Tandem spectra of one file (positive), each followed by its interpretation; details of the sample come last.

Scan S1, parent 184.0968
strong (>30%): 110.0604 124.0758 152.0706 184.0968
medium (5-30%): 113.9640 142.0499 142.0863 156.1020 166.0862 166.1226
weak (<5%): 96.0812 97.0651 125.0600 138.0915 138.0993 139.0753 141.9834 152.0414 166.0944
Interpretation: The ion is C9H14NO3+. Confidence 1.00. Observed at 3.4 min.
Annotated peaks: 184.0968 precursor; 166.0862 C9H12NO2+ (loss of H2O); 156.1020 C8H14NO2+ (loss of CO); 152.0706 C8H10NO2+ (loss of CH4O); 142.0863 C7H12NO2+ (loss of C2H2O); 142.0499 C6H8NO3+ (loss of C3H6); 139.0753 C8H11O2+ (loss of CH3NO); 138.0915 C8H12NO+ (loss of CH2O2); 125.0600 C7H9O2+ (loss of C2H5NO); 124.0758 C7H10NO+ (loss of C2H4O2); 110.0604 C6H8NO+ (loss of C3H6O2); 96.0812 C6H10N+ (loss of C3H4O3)

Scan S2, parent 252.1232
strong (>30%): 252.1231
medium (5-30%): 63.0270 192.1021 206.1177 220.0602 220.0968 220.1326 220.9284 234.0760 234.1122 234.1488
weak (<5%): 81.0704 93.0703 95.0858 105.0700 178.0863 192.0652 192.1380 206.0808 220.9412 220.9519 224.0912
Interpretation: The ion is C13H18NO4+. Confidence 0.99. Observed at 3.3 min.
Annotated peaks: 252.1231 precursor; 234.1122 C13H16NO3+ (loss of H2O); 220.0968 C12H14NO3+ (loss of CH4O); 206.1177 C12H16NO2+ (loss of CH2O2); 206.0808 C11H12NO3+ (loss of C2H6O); 192.1021 C11H14NO2+ (loss of C2H4O2); 192.0652 C10H10NO3+ (loss of C3H8O); 178.0863 C10H12NO2+ (loss of C3H6O2); 105.0700 C8H9+; 95.0858 C7H11+; 93.0703 C7H9+; 81.0704 C6H9+

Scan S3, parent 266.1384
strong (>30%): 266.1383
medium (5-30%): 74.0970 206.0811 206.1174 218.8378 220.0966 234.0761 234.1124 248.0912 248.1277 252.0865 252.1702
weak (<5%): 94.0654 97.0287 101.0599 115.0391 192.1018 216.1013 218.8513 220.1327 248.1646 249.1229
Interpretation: The ion is C14H20NO4+. Confidence 1.00. Observed at 3.3 min.
Annotated peaks: 266.1383 precursor; 248.1277 C14H18NO3+ (loss of H2O); 234.1124 C13H16NO3+ (loss of CH4O); 220.1327 C13H18NO2+ (loss of CH2O2); 220.0966 C12H14NO3+ (loss of C2H6O); 206.1174 C12H16NO2+ (loss of C2H4O2); 206.0811 C11H12NO3+ (loss of C3H8O); 192.1018 C11H14NO2+ (loss of C3H6O2); 115.0391 C5H7O3+; 101.0599 C5H9O2+; 97.0287 C5H5O2+; 94.0654 C6H8N+; 74.0970 C4H12N+

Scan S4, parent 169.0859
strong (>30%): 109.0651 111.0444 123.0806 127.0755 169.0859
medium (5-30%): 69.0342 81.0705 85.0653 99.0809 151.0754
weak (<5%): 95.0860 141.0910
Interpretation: The ion is C9H13O3+. Confidence 1.00. Observed at 3.5 min.
Annotated peaks: 169.0859 precursor; 151.0754 C9H11O2+ (loss of H2O); 127.0755 C7H11O2+ (loss of C2H2O); 123.0806 C8H11O+ (loss of CH2O2); 111.0444 C6H7O2+ (loss of C3H6O); 109.0651 C7H9O+ (loss of C2H4O2); 99.0809 C6H11O+ (loss of C3H2O2); 85.0653 C5H9O+ (loss of C4H4O2); 81.0705 C6H9+ (loss of C3H4O3); 69.0342 C4H5O+
Ranked candidates for C9H12O3 [M+H]+: 3-methyl-2-(3-oxobutyl)-2H-furan-5-one, CC(=O)CCC1OC(=O)C=C1C (0.18); Epoxyoxophorone, CC1(C)CC(=O)C2OC2(C)C1=O (0.04); 2-(3-oxobutyl)cyclopentane-1,3-dione, CC(=O)CCC1C(=O)CCC1=O (0.03); CC(=O)CCC1=C(C)COC1=O (in silico) (0.03); other (0.72)

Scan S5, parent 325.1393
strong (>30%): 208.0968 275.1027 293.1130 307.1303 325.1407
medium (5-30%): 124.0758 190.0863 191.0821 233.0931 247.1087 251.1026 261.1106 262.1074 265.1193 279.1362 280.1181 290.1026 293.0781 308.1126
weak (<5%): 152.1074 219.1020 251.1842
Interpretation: C15H21N2O6+; most likely C15H20N2O6 as [M+H]+. No structure assigned. Confidence 0.83. Observed at 3.4 min.
Annotated peaks: 325.1407 precursor; 308.1126 C15H18NO6+ (loss of NH3); 307.1303 C15H19N2O5+ (loss of H2O); 293.1130 C14H17N2O5+ (loss of CH4O); 290.1026 C15H16NO5+ (loss of H2O + NH3); 280.1181 C14H18NO5+ (loss of CH3NO); 275.1027 C14H15N2O4+ (loss of CH6O2); 265.1193 C13H17N2O4+ (loss of C2H4O2); 262.1074 C14H16NO4+ (loss of CH5NO2); 251.1026 C12H15N2O4+ (loss of C3H6O2); 247.1087 C13H15N2O3+ (loss of C2H6O3); 233.0931 C12H13N2O3+ (loss of C3H8O3); 219.1020 C13H15O3+; 208.0968 C11H14NO3+; 191.0821 C10H11N2O2+; 190.0863 C11H12NO2+; 152.1074 C9H14NO+; 124.0758 C7H10NO+

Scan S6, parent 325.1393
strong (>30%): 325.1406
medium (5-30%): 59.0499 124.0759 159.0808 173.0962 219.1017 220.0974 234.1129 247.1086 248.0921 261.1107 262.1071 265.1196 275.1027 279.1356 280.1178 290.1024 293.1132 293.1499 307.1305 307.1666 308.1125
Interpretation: The ion is C15H21N2O6+. Confidence 1.00. Observed at 3.3 min.
Annotated peaks: 325.1406 precursor; 307.1305 C15H19N2O5+ (loss of H2O); 293.1132 C14H17N2O5+ (loss of CH4O); 290.1024 C15H16NO5+ (loss of H2O + NH3); 280.1178 C14H18NO5+ (loss of CH3NO); 279.1356 C14H19N2O4+ (loss of CH2O2); 275.1027 C14H15N2O4+ (loss of CH6O2); 265.1196 C13H17N2O4+ (loss of C2H4O2); 262.1071 C14H16NO4+ (loss of CH5NO2); 248.0921 C13H14NO4+ (loss of C2H7NO2); 247.1086 C13H15N2O3+ (loss of C2H6O3); 234.1129 C13H16NO3+ (loss of C2H5NO3); 220.0974 C12H14NO3+; 219.1017 C13H15O3+; 173.0962 C12H13O+; 159.0808 C11H11O+; 124.0759 C7H10NO+; 59.0499 C3H7O+

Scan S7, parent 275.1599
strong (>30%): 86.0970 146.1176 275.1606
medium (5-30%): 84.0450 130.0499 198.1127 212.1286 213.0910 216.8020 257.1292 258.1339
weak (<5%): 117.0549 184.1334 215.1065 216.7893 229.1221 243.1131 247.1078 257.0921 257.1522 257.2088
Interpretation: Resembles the [M+H]+ spectrum of gamma-Glutamylleucine (CC(C)CC(N=C(O)CCC(N)C(=O)O)C(=O)O, m/z 261.1445); the precursor differs by +CH2. Ion C12H23N2O5+, neutral C12H22N2O5. Most simply one more CH2 (methylated form or homolog), position undetermined. The link is tentative. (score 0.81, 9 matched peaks). Observed at 3.4 min.
Annotated peaks: 275.1606 precursor; 258.1339 C12H20NO5+ (loss of NH3); 212.1286 C11H18NO3+ (loss of CH5NO2); 198.1127 C10H16NO3+ (loss of C2H7NO2); 184.1334 C10H18NO2+ (loss of C2H5NO3); 146.1176 C7H16NO2+; 130.0499 C5H8NO3+; 86.0970 C5H12N+; 84.0450 C4H6NO+

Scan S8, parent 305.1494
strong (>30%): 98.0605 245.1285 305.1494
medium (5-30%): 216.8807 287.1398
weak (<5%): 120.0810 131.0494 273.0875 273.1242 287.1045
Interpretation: The ion is C16H21N2O4+. Class: Carboxylic acids and derivatives. Confidence 1.00. Observed at 3.3 min.
Annotated peaks: 305.1494 precursor; 287.1398 C16H19N2O3+ (loss of H2O); 273.1242 C15H17N2O3+ (loss of CH4O); 245.1285 C14H17N2O2+ (loss of C2H4O2); 120.0810 C8H10N+; 98.0605 C5H8NO+

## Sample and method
Source given for the study: environmental samples
Method: laboratory 8
Extract: PPL solid-phase extraction
Material: algae extract 15% in marine DOM
Dataset: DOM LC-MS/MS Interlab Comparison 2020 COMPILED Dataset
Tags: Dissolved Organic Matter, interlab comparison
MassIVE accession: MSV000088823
